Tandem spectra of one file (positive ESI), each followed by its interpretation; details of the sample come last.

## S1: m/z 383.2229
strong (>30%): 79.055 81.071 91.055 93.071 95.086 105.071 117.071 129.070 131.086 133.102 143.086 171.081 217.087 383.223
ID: Level 3: related to the [M+H]+ ion of Bufarenogin, CC12CCC(O)CC1CCC1C2C(=O)C(O)C2(C)C(c3ccc(=O)oc3)CCC12O, with -H2O2 (-34.0055 Da). Formula C24H30O4, [M+H]+. Treat the relationship as a lead only. It comes off at 361 s.
Peaks: 79.055: C6H7+ | 81.071: C6H9+ | 91.055: C7H7+ | 93.071: C7H9+ | 95.086: C7H11+ | 105.071: C8H9+ | 117.071: C9H9+ | 129.070: C10H9+ | 131.086: C10H11+ | 133.102: C10H13+ | 143.086: C11H11+ | 171.081: C12H11O+ | 383.223: precursor

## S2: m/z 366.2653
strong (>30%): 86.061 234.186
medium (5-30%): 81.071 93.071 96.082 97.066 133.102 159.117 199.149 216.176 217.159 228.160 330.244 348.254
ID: C21H36NO4+; most likely C21H35NO4 as [M+H]+. No structure assigned. It comes off at 361 s.
Peaks: 81.071: C6H9+ | 86.061: C4H8NO+ | 93.071: C7H9+ | 96.082: C6H10N+ | 97.066: C6H9O+ | 133.102: C10H13+ | 159.117: C12H15+ | 199.149: C15H19+ | 216.176: C15H22N+ | 217.159: C15H21O+ | 228.160: C12H22NO3+ | 234.186: C15H24NO+ | 330.244: C21H32NO2+ loss of 2 H2O | 348.254: C21H34NO3+ loss of H2O

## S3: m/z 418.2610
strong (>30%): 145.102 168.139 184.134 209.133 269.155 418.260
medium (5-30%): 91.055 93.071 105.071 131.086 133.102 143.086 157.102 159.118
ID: Composition C24H36NO5+; not identified further. Another ion of the same compound would help confirm this. It comes off at 359 s.
Peaks: 91.055: C7H7+ | 93.071: C7H9+ | 105.071: C8H9+ | 131.086: C10H11+ | 133.102: C10H13+ | 143.086: C11H11+ | 145.102: C11H13+ | 157.102: C12H13+ | 159.118: C12H15+ | 168.139: C10H18NO+ | 184.134: C10H18NO2+ | 209.133: C16H17+ | 269.155: C18H21O2+ | 418.260: precursor

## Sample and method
The study covers: Epicoccum, Bacillus
Instrument: Q Exactive
Study design: Crude extracts of fungal and bacterial strains isolated from citrus trees under high citrus greening (HLB) pressure were profiled by LC-MS. All strains inhibited Liberibacter crescens in vitro. The design has no replicated comparison groups.
Preparation in this study: Crude extracts of 1 L cultures grown for 1 week; analysed on a Q Exactive mass spectrometer.
This injection: time: 1 week; material: crude extract of culture
Study: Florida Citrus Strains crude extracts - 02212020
Keywords: citrus
